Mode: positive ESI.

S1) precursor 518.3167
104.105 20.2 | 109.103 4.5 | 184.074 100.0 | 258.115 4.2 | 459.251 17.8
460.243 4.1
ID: The ion is C24H50NNaO7P+. RT 369 s.
Peaks: 104.105 C5H14NO+ | 459.251 C21H41NaO7P+ (C3H9N lost) | 460.243 C20H40NNaO7P+ (C4H10 lost)

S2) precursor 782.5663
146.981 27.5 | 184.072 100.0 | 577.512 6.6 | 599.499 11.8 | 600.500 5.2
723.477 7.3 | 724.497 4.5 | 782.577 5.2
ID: The ion is C42H82NNaO8P+. RT 453 s.
Peaks: 146.981 C2H5NaO4P+

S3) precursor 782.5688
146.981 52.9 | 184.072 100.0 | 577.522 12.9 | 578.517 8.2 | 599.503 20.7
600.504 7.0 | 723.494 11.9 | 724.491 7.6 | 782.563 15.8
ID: The ion is C42H82NNaO8P+. Class: Glycerophospholipids. RT 483 s.
Peaks: 146.981 C2H5NaO4P+ | 723.494 C39H73NaO8P+ (C3H9N lost) | 724.491 C38H72NNaO8P+ (C4H10 lost) | 782.563 precursor

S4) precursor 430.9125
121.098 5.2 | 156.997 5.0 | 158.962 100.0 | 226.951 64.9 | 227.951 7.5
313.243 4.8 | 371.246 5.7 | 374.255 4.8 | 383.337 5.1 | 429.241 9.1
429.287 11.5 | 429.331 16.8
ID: Unknown. RT 548 s.

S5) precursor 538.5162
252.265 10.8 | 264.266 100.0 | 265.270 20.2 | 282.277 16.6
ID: Lipid: Cer 18:1;O2/16:0 (C34H67NO3, [M+H]+). RT 566 s.
Peaks: 252.265 C17H34N+ | 264.266 C18H34N+ | 282.277 C18H36NO+

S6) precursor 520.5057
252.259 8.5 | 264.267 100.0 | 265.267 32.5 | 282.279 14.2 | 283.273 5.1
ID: Fragments are those of a ceramide. Mass fits Cer 18:1;O2/16:0, C34H67NO3, as [M+H-H2O]+. RT 566 s.
Peaks: 264.267 C18H34N+ | 282.279 C18H36NO+

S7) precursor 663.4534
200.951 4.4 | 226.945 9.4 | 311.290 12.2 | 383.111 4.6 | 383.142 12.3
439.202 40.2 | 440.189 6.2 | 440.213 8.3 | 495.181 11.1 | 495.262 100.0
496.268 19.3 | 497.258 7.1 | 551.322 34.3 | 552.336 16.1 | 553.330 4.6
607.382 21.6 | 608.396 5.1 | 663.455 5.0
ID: Likely formula C42H63O4P ([M+H]+, ion C42H64O4P+). RT 596 s.
Structure candidates for C42H63O4P [M+H]+, most likely first: Tris(2,4-di-tert-butylphenyl)phosphate, CC(C)(C)c1ccc(OP(=O)(Oc2ccc(C(C)(C)C)cc2C(C)(C)C)Oc2ccc(C(C)(C)C)cc2C(C)(C)C)c(C(C)(C)C)c1, p=0.38 | tris(2,6-ditert-butylphenyl) phosphate, CC(C)(C)c1cccc(C(C)(C)C)c1OP(=O)(Oc1c(C(C)(C)C)cccc1C(C)(C)C)Oc1c(C(C)(C)C)cccc1C(C)(C)C, p=0.08 | tris(2,5-ditert-butylphenyl) phosphate, CC(C)(C)c1ccc(C(C)(C)C)c(OP(=O)(Oc2cc(C(C)(C)C)ccc2C(C)(C)C)Oc2cc(C(C)(C)C)ccc2C(C)(C)C)c1, p=0.07 | tris(2,3-ditert-butylphenyl) phosphate, CC(C)(C)c1cccc(OP(=O)(Oc2cccc(C(C)(C)C)c2C(C)(C)C)Oc2cccc(C(C)(C)C)c2C(C)(C)C)c1C(C)(C)C, p=0.04 | something else, p=0.43
Peaks: 383.142 C22H24O4P+ | 439.202 C26H32O4P+ | 495.262 C30H40O4P+ (C12H24 lost) | 551.322 C34H48O4P+ (C8H16 lost) | 663.455 precursor

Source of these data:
Source given for the study: animalia
Acquired on: maXis
Preparation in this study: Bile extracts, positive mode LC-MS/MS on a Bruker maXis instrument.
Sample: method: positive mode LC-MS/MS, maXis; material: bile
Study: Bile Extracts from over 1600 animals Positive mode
